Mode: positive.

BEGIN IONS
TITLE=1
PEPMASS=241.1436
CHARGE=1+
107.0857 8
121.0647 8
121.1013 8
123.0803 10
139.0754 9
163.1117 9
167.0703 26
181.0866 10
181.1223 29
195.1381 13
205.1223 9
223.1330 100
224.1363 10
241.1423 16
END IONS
The ion is C13H21O4+. Estimated probability 1.00. RT = 385 s.
Peaks:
107.0857: C8H11+
121.0647: C8H9O+
121.1013: C9H13+
123.0803: C8H11O+
139.0754: C8H11O2+
163.1117: C11H15O+ loss of C2H6O3
167.0703: C9H11O3+ loss of C4H10O
181.0866: C10H13O3+ loss of C3H8O
181.1223: C11H17O2+ loss of C2H4O2
195.1381: C12H19O2+ loss of CH2O2
205.1223: C13H17O2+ loss of 2 H2O
223.1330: C13H19O3+ loss of H2O
241.1423: precursor

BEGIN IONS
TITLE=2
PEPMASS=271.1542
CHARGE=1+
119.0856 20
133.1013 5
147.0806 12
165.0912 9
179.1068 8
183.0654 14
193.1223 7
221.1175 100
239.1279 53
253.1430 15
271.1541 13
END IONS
The ion is C14H23O5+. Estimated probability 1.00. RT = 383 s.
Peaks:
119.0856: C9H11+
133.1013: C10H13+
147.0806: C10H11O+
165.0912: C10H13O2+
179.1068: C11H15O2+ loss of C3H8O3
183.0654: C9H11O4+ loss of C5H12O
193.1223: C12H17O2+ loss of C2H6O3
221.1175: C13H17O3+ loss of CH6O2
239.1279: C13H19O4+ loss of CH4O
253.1430: C14H21O4+ loss of H2O
271.1541: precursor

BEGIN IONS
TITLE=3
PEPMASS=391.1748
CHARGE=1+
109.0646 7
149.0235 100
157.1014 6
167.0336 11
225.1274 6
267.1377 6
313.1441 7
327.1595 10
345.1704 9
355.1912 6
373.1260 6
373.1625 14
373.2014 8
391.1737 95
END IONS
C21H27O7+; most likely C21H26O7 as [M+H]+. No structure assigned. Estimated probability 0.79. RT = 378 s.
Peaks:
109.0646: C7H9O+
149.0235: C8H5O3+
157.1014: C12H13+
167.0336: C8H7O4+
225.1274: C16H17O+
267.1377: C18H19O2+
313.1441: C19H21O4+ loss of C2H6O3
327.1595: C20H23O4+ loss of CH2O2 + H2O
345.1704: C20H25O5+ loss of CH2O2
391.1737: precursor

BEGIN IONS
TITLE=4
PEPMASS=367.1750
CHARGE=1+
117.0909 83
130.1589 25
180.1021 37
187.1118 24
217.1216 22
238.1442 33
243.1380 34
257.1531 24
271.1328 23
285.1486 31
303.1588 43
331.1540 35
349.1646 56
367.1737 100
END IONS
C19H27O7+; most likely C19H26O7 as [M+H]+. No structure assigned. Estimated probability 0.91. RT = 373 s.
Peaks:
117.0909: C6H13O2+
187.1118: C13H15O+
217.1216: C14H17O2+
243.1380: C16H19O2+
257.1531: C17H21O2+
271.1328: C17H19O3+ loss of C2H8O4
285.1486: C18H21O3+ loss of CH6O4
303.1588: C18H23O4+ loss of CH2O2 + H2O
331.1540: C19H23O5+ loss of 2 H2O
349.1646: C19H25O6+ loss of H2O
367.1737: precursor

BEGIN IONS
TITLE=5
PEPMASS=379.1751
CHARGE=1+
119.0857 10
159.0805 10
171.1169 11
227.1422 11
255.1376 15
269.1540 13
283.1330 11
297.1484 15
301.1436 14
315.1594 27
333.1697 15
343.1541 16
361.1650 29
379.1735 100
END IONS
C20H27O7+; most likely C20H26O7 as [M+H]+. No structure assigned. Estimated probability 0.91. RT = 370 s.
Peaks:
119.0857: C9H11+
159.0805: C11H11O+
171.1169: C13H15+
227.1422: C16H19O+
255.1376: C17H19O2+
269.1540: C18H21O2+
283.1330: C18H19O3+ loss of C2H8O4
297.1484: C19H21O3+ loss of CH6O4
301.1436: C18H21O4+ loss of C2H6O3
315.1594: C19H23O4+ loss of CH2O2 + H2O
333.1697: C19H25O5+ loss of CH2O2
343.1541: C20H23O5+ loss of 2 H2O
361.1650: C20H25O6+ loss of H2O
379.1735: precursor

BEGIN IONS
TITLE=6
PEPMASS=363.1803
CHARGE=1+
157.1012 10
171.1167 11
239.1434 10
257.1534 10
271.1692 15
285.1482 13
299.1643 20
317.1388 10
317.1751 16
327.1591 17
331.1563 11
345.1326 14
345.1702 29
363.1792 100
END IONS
C20H27O6+; most likely C20H26O6 as [M+H]+. No structure assigned. Estimated probability 0.94. RT = 377 s.
Peaks:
157.1012: C12H13+
171.1167: C13H15+
239.1434: C17H19O+
257.1534: C17H21O2+
271.1692: C18H23O2+ loss of C2H4O4
285.1482: C18H21O3+ loss of C2H6O3
299.1643: C19H23O3+ loss of CH2O2 + H2O
317.1388: C18H21O5+ loss of C2H6O
317.1751: C19H25O4+ loss of CH2O2
327.1591: C20H23O4+ loss of 2 H2O
345.1702: C20H25O5+ loss of H2O
363.1792: precursor

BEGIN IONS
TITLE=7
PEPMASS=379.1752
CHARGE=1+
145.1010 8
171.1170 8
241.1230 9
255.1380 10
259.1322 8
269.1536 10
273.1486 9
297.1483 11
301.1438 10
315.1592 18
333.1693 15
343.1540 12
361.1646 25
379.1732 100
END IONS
C20H27O7+; most likely C20H26O7 as [M+H]+. No structure assigned. Estimated probability 0.91. RT = 376 s.
Peaks:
145.1010: C11H13+
171.1170: C13H15+
241.1230: C16H17O2+
255.1380: C17H19O2+
259.1322: C16H19O3+
269.1536: C18H21O2+
273.1486: C17H21O3+
297.1483: C19H21O3+ loss of CH6O4
301.1438: C18H21O4+ loss of C2H6O3
315.1592: C19H23O4+ loss of CH2O2 + H2O
333.1693: C19H25O5+ loss of CH2O2
343.1540: C20H23O5+ loss of 2 H2O
361.1646: C20H25O6+ loss of H2O
379.1732: precursor

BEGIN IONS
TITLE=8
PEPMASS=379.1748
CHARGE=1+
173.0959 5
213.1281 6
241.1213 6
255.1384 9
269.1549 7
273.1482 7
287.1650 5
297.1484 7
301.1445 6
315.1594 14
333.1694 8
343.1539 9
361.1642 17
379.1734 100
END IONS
C20H27O7+; most likely C20H26O7 as [M+H]+. No structure assigned. Estimated probability 0.86. RT = 383 s.
Peaks:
173.0959: C12H13O+
213.1281: C15H17O+
255.1384: C17H19O2+
273.1482: C17H21O3+
287.1650: C18H23O3+ loss of C2H4O4
297.1484: C19H21O3+ loss of CH6O4
301.1445: C18H21O4+ loss of C2H6O3
315.1594: C19H23O4+ loss of CH2O2 + H2O
333.1694: C19H25O5+ loss of CH2O2
343.1539: C20H23O5+ loss of 2 H2O
361.1642: C20H25O6+ loss of H2O
379.1734: precursor

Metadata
Source given for the study: environmental samples
MS platform: Q Exactive
Material: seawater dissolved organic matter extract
Setting: dark incubation experiment
Extract: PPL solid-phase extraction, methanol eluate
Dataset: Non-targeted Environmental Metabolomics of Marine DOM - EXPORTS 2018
